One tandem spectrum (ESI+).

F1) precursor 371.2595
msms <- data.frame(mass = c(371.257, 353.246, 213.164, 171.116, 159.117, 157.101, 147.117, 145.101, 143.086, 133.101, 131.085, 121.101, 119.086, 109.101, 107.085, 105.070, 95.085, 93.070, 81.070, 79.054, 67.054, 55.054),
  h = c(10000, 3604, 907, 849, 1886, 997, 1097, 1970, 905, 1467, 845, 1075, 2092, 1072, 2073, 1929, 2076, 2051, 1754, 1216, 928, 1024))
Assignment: The ion is C24H35O3+. Likely class: Steroids and steroid derivatives. Eluted at 5.3 min.
Fragment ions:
  55.054 C4H7+
  67.054 C5H7+
  79.054 C6H7+
  81.070 C6H9+
  93.070 C7H9+
  95.085 C7H11+
  105.070 C8H9+
  107.085 C8H11+
  109.101 C8H13+
  119.086 C9H11+
  121.101 C9H13+
  131.085 C10H11+
  133.101 C10H13+
  143.086 C11H11+
  145.101 C11H13+
  147.117 C11H15+
  157.101 C12H13+
  159.117 C12H15+
  171.116 C13H15+
  213.164 C16H21+
  353.246 C24H33O2+
  371.257 C24H35O3+ precursor

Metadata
Organism or sample type: Mus musculus
Acquired on: Q Exactive
Preparation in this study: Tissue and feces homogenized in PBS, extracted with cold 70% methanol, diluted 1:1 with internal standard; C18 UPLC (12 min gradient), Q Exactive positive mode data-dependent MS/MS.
Material: feces
Extract: 70% methanol
Genotype: heterozygous Baat knockout
Dataset: BAAT knockout mouse metabolome
Keywords: Mouse, bile acid, BAAT
Repository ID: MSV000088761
